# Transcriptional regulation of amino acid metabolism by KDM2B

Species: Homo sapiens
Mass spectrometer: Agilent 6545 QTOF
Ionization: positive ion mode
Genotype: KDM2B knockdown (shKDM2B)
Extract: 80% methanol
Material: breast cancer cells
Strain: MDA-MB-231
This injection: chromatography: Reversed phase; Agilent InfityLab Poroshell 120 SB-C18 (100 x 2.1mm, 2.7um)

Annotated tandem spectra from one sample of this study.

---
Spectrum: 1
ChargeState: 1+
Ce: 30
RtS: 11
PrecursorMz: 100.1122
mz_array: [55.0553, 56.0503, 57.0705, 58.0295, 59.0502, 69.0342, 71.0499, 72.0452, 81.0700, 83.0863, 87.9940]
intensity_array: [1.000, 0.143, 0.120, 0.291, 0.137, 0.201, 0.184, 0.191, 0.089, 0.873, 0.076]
annotation: ["C4H7+ loss of C2H7N", "C3H6N+ loss of C3H8", "C4H9+ loss of C2H5N", null, null, null, null, null, null, "C6H11+ loss of NH3", null]
Assignment: C6H14N+; most likely C6H13N as [M+H]+. No structure assigned.
Structure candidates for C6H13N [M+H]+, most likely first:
  27% Cyclohexylamine, NC1CCCCC1
  73% something else

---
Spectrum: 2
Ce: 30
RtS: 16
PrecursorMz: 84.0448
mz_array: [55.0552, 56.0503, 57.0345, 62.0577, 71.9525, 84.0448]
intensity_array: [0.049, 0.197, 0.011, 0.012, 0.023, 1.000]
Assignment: No confident match or formula.

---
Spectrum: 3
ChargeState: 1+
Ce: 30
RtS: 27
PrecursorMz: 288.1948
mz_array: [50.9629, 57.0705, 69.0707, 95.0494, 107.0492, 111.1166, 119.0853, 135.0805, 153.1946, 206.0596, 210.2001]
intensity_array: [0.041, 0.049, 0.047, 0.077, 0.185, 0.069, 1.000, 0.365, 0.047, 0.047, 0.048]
annotation: [null, "C4H9+", "C5H9+", "C6H7O+", "C7H7O+", "C8H15+", "C9H11+", "C9H11O+", null, null, null]
Assignment: Ion formula C18H26NO2+; adduct and structure open.

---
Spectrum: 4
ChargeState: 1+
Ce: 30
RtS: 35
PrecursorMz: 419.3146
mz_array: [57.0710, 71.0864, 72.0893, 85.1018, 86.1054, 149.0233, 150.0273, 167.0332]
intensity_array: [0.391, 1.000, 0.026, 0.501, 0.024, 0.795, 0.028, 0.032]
annotation: ["C4H9+", "C5H11+", null, "C6H13+", null, "C8H5O3+", null, null]
Assignment: C26H43O4+ fits the precursor and fragments; [M+H]+ of C26H42O4. Structure not assigned.

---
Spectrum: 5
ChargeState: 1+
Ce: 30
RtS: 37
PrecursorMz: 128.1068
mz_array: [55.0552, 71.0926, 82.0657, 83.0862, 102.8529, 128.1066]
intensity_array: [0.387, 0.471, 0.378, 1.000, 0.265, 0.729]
annotation: ["C4H7+ loss of C3H7NO", null, "C5H8N+ loss of C2H6O", "C6H11+ loss of CH3NO", null, "C7H14NO+ (precursor)"]
Assignment: Ion formula C7H14NO+; adduct and structure open.
Structure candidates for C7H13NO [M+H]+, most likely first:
  8% N-Cyclohexylformamide, O=CNC1CCCCC1
  6% 2-hydroxy-4-methylhexanenitrile, CCC(C)CC(O)C#N
  86% something else

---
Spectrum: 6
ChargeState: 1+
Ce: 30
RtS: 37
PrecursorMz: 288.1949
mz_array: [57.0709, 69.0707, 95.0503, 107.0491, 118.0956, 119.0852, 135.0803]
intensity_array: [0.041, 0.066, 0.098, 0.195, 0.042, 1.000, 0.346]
annotation: ["C4H9+", "C5H9+", "C6H7O+", "C7H7O+", null, "C9H11+", "C9H11O+"]
Assignment: C18H26NO2+; most likely C18H22O2 as [M+NH4]+. No structure assigned. Likely class: Benzene and substituted derivatives.
Structure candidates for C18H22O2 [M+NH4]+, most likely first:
  10% Dicumyl peroxide, CC(C)(OOC(C)(C)c1ccccc1)c1ccccc1
  90% something else

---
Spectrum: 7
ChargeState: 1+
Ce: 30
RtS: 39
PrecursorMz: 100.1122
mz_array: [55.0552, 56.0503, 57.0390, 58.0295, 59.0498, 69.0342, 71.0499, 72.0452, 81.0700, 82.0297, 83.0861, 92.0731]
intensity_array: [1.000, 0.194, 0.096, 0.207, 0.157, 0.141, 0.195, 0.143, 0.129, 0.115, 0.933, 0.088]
annotation: ["C4H7+ loss of C2H7N", "C3H6N+ loss of C3H8", null, null, null, null, null, null, null, null, "C6H11+ loss of NH3", null]
Assignment: C6H14N+; most likely C6H13N as [M+H]+. No structure assigned.
Structure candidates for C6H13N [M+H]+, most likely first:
  27% Cyclohexylamine, NC1CCCCC1
  73% something else

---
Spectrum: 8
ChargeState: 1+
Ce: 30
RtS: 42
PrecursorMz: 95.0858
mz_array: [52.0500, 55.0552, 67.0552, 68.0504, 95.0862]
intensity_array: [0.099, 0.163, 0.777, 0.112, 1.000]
annotation: [null, "C4H7+ loss of C3H4", "C5H7+ loss of C2H4", null, "C7H11+ (precursor)"]
Assignment: Ion formula C7H11+; adduct and structure open.
